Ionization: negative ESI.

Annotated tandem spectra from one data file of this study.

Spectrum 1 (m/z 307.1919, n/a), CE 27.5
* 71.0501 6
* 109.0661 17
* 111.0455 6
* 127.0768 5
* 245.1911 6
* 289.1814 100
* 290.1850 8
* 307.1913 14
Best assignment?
Ion formula C18H27O4-; adduct and structure open. Estimated probability 1.00.
Peak assignments: 71.0501 C4H7O-; 109.0661 C7H9O-; 111.0455 C6H7O2-; 127.0768 C7H11O2-; 245.1911 C17H25O-; 289.1814 C18H25O3-; 307.1913 C18H27O4- (precursor)

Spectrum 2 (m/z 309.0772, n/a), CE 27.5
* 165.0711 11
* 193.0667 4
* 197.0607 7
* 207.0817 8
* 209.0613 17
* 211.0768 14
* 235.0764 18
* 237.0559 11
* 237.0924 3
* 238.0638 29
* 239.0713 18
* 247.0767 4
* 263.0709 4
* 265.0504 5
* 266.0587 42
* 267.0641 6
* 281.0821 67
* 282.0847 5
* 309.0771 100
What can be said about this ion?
Ion formula C18H13O5-; adduct and structure open. Estimated probability 0.99.
Peak assignments: 165.0711 C13H9-; 193.0667 C14H9O-; 197.0607 C13H9O2-; 207.0817 C15H11O-; 209.0613 C14H9O2-; 211.0768 C14H11O2-; 235.0764 C16H11O2-; 237.0559 C15H9O3-; 237.0924 C16H13O2-; 238.0638 C15H10O3-•; 239.0713 C15H11O3-; 247.0767 C17H11O2-; 263.0709 C17H11O3-; 265.0504 C16H9O4-; 266.0587 C16H10O4-•; 281.0821 C17H13O4-; 309.0771 C18H13O5- (precursor)

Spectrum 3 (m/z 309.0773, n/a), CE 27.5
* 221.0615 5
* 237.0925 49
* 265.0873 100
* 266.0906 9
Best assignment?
Ion formula C18H13O5-; adduct and structure open. Estimated probability 1.00.
Peak assignments: 221.0615 C15H9O2-; 237.0925 C16H13O2-; 265.0873 C17H13O3-

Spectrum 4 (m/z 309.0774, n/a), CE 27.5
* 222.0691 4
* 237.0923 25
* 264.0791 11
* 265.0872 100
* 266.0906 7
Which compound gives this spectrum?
Ion formula C18H13O5-; adduct and structure open. Estimated probability 1.00.
Peak assignments: 237.0923 C16H13O2-; 264.0791 C17H12O3-•; 265.0872 C17H13O3-

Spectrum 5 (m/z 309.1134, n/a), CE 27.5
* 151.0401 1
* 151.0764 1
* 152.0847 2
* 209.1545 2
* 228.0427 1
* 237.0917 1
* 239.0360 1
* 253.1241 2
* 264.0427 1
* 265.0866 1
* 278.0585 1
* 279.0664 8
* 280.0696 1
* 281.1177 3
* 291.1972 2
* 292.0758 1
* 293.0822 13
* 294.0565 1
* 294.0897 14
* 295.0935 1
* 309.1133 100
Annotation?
Ion formula C19H17O4-; adduct and structure open. Estimated probability 1.00.
Peak assignments: 151.0401 C8H7O3-; 151.0764 C9H11O2-; 152.0847 C9H12O2-•; 237.0917 C16H13O2-; 253.1241 C17H17O2-; 265.0866 C17H13O3-; 279.0664 C17H11O4-; 281.1177 C18H17O3-; 293.0822 C18H13O4-; 294.0897 C18H14O4-•; 309.1133 C19H17O4- (precursor)

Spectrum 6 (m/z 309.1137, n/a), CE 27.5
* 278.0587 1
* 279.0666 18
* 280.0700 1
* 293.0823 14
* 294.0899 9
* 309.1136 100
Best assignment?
Ion formula C19H17O4-; adduct and structure open. Estimated probability 1.00.
Peak assignments: 279.0666 C17H11O4-; 293.0823 C18H13O4-; 294.0899 C18H14O4-•; 309.1136 C19H17O4- (precursor)

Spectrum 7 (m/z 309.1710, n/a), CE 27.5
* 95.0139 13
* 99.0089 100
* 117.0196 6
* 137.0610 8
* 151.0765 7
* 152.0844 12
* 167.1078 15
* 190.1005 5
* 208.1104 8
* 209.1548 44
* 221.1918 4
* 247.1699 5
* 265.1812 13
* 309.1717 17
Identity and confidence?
Ion formula C17H25O5-; adduct and structure open. Estimated probability 1.00.
Peak assignments: 95.0139 C5H3O2-; 99.0089 C4H3O3-; 117.0196 C4H5O4-; 137.0610 C8H9O2-; 151.0765 C9H11O2-; 152.0844 C9H12O2-•; 167.1078 C10H15O2-; 209.1548 C13H21O2-; 221.1918 C15H25O-; 247.1699 C16H23O2-; 265.1812 C16H25O3-; 309.1717 C17H25O5- (precursor)

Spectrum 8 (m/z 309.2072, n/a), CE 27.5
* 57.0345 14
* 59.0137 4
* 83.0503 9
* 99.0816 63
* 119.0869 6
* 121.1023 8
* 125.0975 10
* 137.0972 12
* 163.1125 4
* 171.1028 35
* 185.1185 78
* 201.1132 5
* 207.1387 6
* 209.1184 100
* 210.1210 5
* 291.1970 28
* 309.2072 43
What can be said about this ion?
Ion formula C18H29O4-; adduct and structure open. Estimated probability 1.00.
Peak assignments: 57.0345 C3H5O-; 59.0137 C2H3O2-; 83.0503 C5H7O-; 99.0816 C6H11O-; 119.0869 C9H11-; 121.1023 C9H13-; 125.0975 C8H13O-; 137.0972 C9H13O-; 163.1125 C11H15O-; 171.1028 C9H15O3-; 185.1185 C10H17O3-; 201.1132 C10H17O4-; 207.1387 C13H19O2-; 209.1184 C12H17O3-; 291.1970 C18H27O3-; 309.2072 C18H29O4- (precursor)

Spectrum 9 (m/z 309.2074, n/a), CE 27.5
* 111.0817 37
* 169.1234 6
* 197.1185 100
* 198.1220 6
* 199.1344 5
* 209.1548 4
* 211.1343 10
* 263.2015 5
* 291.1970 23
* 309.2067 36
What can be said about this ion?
Ion formula C18H29O4-; adduct and structure open. Estimated probability 1.00.
Peak assignments: 111.0817 C7H11O-; 169.1234 C10H17O2-; 197.1185 C11H17O3-; 199.1344 C11H19O3-; 209.1548 C13H21O2-; 211.1343 C12H19O3-; 263.2015 C17H27O2-; 291.1970 C18H27O3-; 309.2067 C18H29O4- (precursor)

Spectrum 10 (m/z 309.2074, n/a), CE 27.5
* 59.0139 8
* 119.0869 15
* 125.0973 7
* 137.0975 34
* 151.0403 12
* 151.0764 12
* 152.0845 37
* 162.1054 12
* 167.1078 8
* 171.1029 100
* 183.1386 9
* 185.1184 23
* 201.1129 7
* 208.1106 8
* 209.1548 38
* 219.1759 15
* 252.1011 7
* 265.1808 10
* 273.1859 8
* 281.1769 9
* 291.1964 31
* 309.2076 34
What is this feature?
Ion formula C18H29O4-; adduct and structure open. Estimated probability 1.00.
Peak assignments: 59.0139 C2H3O2-; 119.0869 C9H11-; 125.0973 C8H13O-; 137.0975 C9H13O-; 151.0403 C8H7O3-; 151.0764 C9H11O2-; 152.0845 C9H12O2-•; 162.1054 C11H14O-•; 167.1078 C10H15O2-; 171.1029 C9H15O3-; 183.1386 C11H19O2-; 185.1184 C10H17O3-; 201.1129 C10H17O4-; 209.1548 C13H21O2-; 219.1759 C15H23O-; 265.1808 C16H25O3-; 273.1859 C18H25O2-; 281.1769 C16H25O4-; 291.1964 C18H27O3-; 309.2076 C18H29O4- (precursor)

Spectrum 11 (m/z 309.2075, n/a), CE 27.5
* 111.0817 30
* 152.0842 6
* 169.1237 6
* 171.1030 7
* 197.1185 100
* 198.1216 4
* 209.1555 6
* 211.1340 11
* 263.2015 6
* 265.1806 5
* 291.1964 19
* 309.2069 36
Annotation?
Ion formula C18H29O4-; adduct and structure open. Estimated probability 1.00.
Peak assignments: 111.0817 C7H11O-; 169.1237 C10H17O2-; 171.1030 C9H15O3-; 197.1185 C11H17O3-; 209.1555 C13H21O2-; 211.1340 C12H19O3-; 263.2015 C17H27O2-; 265.1806 C16H25O3-; 291.1964 C18H27O3-; 309.2069 C18H29O4- (precursor)

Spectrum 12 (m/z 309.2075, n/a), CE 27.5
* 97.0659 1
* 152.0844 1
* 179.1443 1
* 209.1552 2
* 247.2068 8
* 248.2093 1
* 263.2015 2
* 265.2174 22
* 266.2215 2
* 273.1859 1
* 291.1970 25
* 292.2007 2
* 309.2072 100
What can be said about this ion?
Ion formula C18H29O4-; adduct and structure open. Class: Fatty Acyls. Estimated probability 1.00.
Peak assignments: 97.0659 C6H9O-; 179.1443 C12H19O-; 209.1552 C13H21O2-; 247.2068 C17H27O-; 263.2015 C17H27O2-; 265.2174 C17H29O2-; 273.1859 C18H25O2-; 291.1970 C18H27O3-; 309.2072 C18H29O4- (precursor)

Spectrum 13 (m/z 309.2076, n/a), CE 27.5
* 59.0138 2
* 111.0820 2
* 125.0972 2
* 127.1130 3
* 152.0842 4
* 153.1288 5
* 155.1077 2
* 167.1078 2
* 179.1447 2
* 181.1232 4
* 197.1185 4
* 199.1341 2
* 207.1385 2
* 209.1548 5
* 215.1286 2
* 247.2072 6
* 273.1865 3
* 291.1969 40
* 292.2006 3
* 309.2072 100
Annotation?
Ion formula C18H29O4-; adduct and structure open. Class: Fatty Acyls. Estimated probability 1.00.
Peak assignments: 59.0138 C2H3O2-; 111.0820 C7H11O-; 125.0972 C8H13O-; 127.1130 C8H15O-; 152.0842 C9H12O2-•; 153.1288 C10H17O-; 155.1077 C9H15O2-; 167.1078 C10H15O2-; 179.1447 C12H19O-; 181.1232 C11H17O2-; 197.1185 C11H17O3-; 199.1341 C11H19O3-; 207.1385 C13H19O2-; 209.1548 C13H21O2-; 215.1286 C11H19O4-; 247.2072 C17H27O-; 273.1865 C18H25O2-; 291.1969 C18H27O3-; 309.2072 C18H29O4- (precursor)

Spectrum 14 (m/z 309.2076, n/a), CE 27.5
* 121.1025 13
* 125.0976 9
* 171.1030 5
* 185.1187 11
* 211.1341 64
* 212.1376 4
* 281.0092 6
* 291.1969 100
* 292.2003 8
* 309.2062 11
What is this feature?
Ion formula C18H29O4-; adduct and structure open. Class: Fatty Acyls. Estimated probability 1.00.
Peak assignments: 121.1025 C9H13-; 125.0976 C8H13O-; 171.1030 C9H15O3-; 185.1187 C10H17O3-; 211.1341 C12H19O3-; 291.1969 C18H27O3-; 309.2062 C18H29O4- (precursor)

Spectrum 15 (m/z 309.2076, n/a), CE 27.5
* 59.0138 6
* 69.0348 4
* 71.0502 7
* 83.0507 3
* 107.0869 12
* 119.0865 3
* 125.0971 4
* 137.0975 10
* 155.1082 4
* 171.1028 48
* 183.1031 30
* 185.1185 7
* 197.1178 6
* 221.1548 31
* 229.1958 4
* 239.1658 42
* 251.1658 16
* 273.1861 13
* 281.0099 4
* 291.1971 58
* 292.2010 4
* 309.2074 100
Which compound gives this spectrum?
Ion formula C18H29O4-; adduct and structure open. Estimated probability 1.00.
Peak assignments: 59.0138 C2H3O2-; 69.0348 C4H5O-; 71.0502 C4H7O-; 83.0507 C5H7O-; 107.0869 C8H11-; 119.0865 C9H11-; 125.0971 C8H13O-; 137.0975 C9H13O-; 155.1082 C9H15O2-; 171.1028 C9H15O3-; 183.1031 C10H15O3-; 185.1185 C10H17O3-; 197.1178 C11H17O3-; 221.1548 C14H21O2-; 229.1958 C17H25-; 239.1658 C14H23O3-; 251.1658 C15H23O3-; 273.1861 C18H25O2-; 291.1971 C18H27O3-; 309.2074 C18H29O4- (precursor)

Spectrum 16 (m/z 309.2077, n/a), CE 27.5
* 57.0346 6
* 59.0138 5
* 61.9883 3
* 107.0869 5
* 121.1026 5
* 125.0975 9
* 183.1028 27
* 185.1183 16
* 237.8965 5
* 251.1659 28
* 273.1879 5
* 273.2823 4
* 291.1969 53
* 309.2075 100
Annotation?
Ion formula probably C18H29O4-. Estimated probability 0.81.
Peak assignments: 57.0346 C3H5O-; 59.0138 C2H3O2-; 107.0869 C8H11-; 121.1026 C9H13-; 125.0975 C8H13O-; 183.1028 C10H15O3-; 185.1183 C10H17O3-; 251.1659 C15H23O3-; 291.1969 C18H27O3-; 309.2075 C18H29O4- (precursor)

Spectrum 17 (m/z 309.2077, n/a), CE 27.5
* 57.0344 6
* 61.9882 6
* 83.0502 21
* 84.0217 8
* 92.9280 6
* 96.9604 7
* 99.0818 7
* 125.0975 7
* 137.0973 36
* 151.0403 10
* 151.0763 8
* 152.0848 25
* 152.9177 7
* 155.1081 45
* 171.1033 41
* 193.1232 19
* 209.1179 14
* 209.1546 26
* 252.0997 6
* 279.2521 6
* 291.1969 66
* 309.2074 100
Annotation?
Ion formula C18H29O4-; adduct and structure open. Estimated probability 1.00.
Peak assignments: 57.0344 C3H5O-; 83.0502 C5H7O-; 99.0818 C6H11O-; 125.0975 C8H13O-; 137.0973 C9H13O-; 151.0403 C8H7O3-; 151.0763 C9H11O2-; 152.0848 C9H12O2-•; 155.1081 C9H15O2-; 171.1033 C9H15O3-; 193.1232 C12H17O2-; 209.1179 C12H17O3-; 209.1546 C13H21O2-; 291.1969 C18H27O3-; 309.2074 C18H29O4- (precursor)

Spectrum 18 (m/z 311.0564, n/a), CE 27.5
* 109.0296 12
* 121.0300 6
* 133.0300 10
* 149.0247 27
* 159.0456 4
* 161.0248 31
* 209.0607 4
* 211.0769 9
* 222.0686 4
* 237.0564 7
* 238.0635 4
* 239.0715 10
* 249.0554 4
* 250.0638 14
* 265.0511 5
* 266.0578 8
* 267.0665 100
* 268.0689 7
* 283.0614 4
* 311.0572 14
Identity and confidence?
Ion formula C17H11O6-; adduct and structure open. Estimated probability 1.00.
Peak assignments: 109.0296 C6H5O2-; 121.0300 C7H5O2-; 133.0300 C8H5O2-; 149.0247 C8H5O3-; 159.0456 C10H7O2-; 161.0248 C9H5O3-; 209.0607 C14H9O2-; 211.0769 C14H11O2-; 237.0564 C15H9O3-; 239.0715 C15H11O3-; 249.0554 C16H9O3-; 250.0638 C16H10O3-•; 265.0511 C16H9O4-; 267.0665 C16H11O4-; 283.0614 C16H11O5-; 311.0572 C17H11O6- (precursor)

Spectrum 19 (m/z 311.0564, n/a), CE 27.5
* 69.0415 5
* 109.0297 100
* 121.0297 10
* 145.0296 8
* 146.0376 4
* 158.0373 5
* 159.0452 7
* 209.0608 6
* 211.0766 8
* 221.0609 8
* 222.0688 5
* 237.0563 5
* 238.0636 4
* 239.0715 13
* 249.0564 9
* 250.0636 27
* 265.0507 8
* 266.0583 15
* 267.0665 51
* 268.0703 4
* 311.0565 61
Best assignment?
Ion formula C17H11O6-; adduct and structure open. Estimated probability 1.00.
Peak assignments: 109.0297 C6H5O2-; 121.0297 C7H5O2-; 145.0296 C9H5O2-; 159.0452 C10H7O2-; 209.0608 C14H9O2-; 211.0766 C14H11O2-; 221.0609 C15H9O2-; 237.0563 C15H9O3-; 239.0715 C15H11O3-; 249.0564 C16H9O3-; 250.0636 C16H10O3-•; 265.0507 C16H9O4-; 266.0583 C16H10O4-•; 267.0665 C16H11O4-; 311.0565 C17H11O6- (precursor)

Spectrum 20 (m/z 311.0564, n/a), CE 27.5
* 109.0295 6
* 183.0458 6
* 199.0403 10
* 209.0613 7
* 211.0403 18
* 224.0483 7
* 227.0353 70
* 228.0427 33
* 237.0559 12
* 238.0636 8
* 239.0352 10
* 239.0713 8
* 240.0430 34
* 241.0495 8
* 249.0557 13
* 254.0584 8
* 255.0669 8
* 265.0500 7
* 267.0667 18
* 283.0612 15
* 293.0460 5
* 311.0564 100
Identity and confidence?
Ion formula C17H11O6-; adduct and structure open. Estimated probability 1.00.
Peak assignments: 109.0295 C6H5O2-; 183.0458 C12H7O2-; 199.0403 C12H7O3-; 209.0613 C14H9O2-; 211.0403 C13H7O3-; 224.0483 C14H8O3-•; 227.0353 C13H7O4-; 228.0427 C13H8O4-•; 237.0559 C15H9O3-; 238.0636 C15H10O3-•; 239.0713 C15H11O3-; 240.0430 C14H8O4-•; 249.0557 C16H9O3-; 254.0584 C15H10O4-•; 255.0669 C15H11O4-; 265.0500 C16H9O4-; 267.0667 C16H11O4-; 283.0612 C16H11O5-; 293.0460 C17H9O5-; 311.0564 C17H11O6- (precursor)

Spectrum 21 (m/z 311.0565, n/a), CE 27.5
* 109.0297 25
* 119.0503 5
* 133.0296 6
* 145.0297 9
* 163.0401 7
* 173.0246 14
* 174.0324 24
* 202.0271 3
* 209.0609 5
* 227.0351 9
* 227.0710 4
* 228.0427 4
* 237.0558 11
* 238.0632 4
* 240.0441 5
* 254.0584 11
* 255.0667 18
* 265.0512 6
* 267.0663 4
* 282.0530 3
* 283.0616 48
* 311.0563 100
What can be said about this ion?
Ion formula C17H11O6-; adduct and structure open. Estimated probability 1.00.
Peak assignments: 109.0297 C6H5O2-; 133.0296 C8H5O2-; 145.0297 C9H5O2-; 163.0401 C9H7O3-; 174.0324 C10H6O3-•; 209.0609 C14H9O2-; 227.0351 C13H7O4-; 227.0710 C14H11O3-; 237.0558 C15H9O3-; 254.0584 C15H10O4-•; 255.0667 C15H11O4-; 265.0512 C16H9O4-; 267.0663 C16H11O4-; 283.0616 C16H11O5-; 311.0563 C17H11O6- (precursor)

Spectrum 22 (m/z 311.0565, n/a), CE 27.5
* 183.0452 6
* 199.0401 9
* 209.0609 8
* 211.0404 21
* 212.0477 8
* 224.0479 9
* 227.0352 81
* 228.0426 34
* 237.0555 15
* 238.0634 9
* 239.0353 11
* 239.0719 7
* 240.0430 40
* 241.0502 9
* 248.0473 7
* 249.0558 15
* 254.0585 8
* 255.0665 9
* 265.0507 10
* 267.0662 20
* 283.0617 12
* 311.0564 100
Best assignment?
Ion formula C17H11O6-; adduct and structure open. Estimated probability 1.00.
Peak assignments: 183.0452 C12H7O2-; 199.0401 C12H7O3-; 209.0609 C14H9O2-; 211.0404 C13H7O3-; 224.0479 C14H8O3-•; 227.0352 C13H7O4-; 228.0426 C13H8O4-•; 237.0555 C15H9O3-; 238.0634 C15H10O3-•; 239.0719 C15H11O3-; 240.0430 C14H8O4-•; 241.0502 C14H9O4-; 249.0558 C16H9O3-; 255.0665 C15H11O4-; 265.0507 C16H9O4-; 267.0662 C16H11O4-; 283.0617 C16H11O5-; 311.0564 C17H11O6- (precursor)

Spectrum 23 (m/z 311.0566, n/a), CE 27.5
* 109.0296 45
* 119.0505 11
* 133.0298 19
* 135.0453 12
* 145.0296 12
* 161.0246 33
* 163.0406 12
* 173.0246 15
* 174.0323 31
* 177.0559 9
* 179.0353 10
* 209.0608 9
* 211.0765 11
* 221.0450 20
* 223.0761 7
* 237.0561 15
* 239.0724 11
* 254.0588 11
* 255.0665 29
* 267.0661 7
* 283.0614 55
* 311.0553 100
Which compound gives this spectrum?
Ion formula C17H11O6-; adduct and structure open. Estimated probability 1.00.
Peak assignments: 109.0296 C6H5O2-; 133.0298 C8H5O2-; 145.0296 C9H5O2-; 161.0246 C9H5O3-; 163.0406 C9H7O3-; 174.0323 C10H6O3-•; 179.0353 C9H7O4-; 209.0608 C14H9O2-; 211.0765 C14H11O2-; 223.0761 C15H11O2-; 237.0561 C15H9O3-; 239.0724 C15H11O3-; 254.0588 C15H10O4-•; 255.0665 C15H11O4-; 267.0661 C16H11O4-; 283.0614 C16H11O5-; 311.0553 C17H11O6- (precursor)

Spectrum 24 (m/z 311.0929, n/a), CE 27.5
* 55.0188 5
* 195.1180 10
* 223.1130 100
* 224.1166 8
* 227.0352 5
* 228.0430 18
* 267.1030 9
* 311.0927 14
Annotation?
Ion formula C18H15O5-; adduct and structure open. Estimated probability 0.97.
Peak assignments: 55.0188 C3H3O-; 195.1180 C15H15-; 223.1130 C16H15O-; 227.0352 C13H7O4-; 228.0430 C13H8O4-•; 267.1030 C17H15O3-; 311.0927 C18H15O5- (precursor)

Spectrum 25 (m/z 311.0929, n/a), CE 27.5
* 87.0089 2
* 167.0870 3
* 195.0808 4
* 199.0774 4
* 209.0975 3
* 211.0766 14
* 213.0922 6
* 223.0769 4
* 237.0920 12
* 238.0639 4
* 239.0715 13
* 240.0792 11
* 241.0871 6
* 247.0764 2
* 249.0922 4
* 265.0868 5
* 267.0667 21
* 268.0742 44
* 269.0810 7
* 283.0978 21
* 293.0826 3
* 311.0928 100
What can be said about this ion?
Ion formula C18H15O5-; adduct and structure open. Estimated probability 0.99.
Peak assignments: 87.0089 C3H3O3-; 167.0870 C13H11-; 195.0808 C14H11O-; 199.0774 C13H11O2-; 209.0975 C15H13O-; 211.0766 C14H11O2-; 213.0922 C14H13O2-; 223.0769 C15H11O2-; 237.0920 C16H13O2-; 239.0715 C15H11O3-; 240.0792 C15H12O3-•; 241.0871 C15H13O3-; 247.0764 C17H11O2-; 249.0922 C17H13O2-; 265.0868 C17H13O3-; 267.0667 C16H11O4-; 268.0742 C16H12O4-•; 283.0978 C17H15O4-; 293.0826 C18H13O4-; 311.0928 C18H15O5- (precursor)
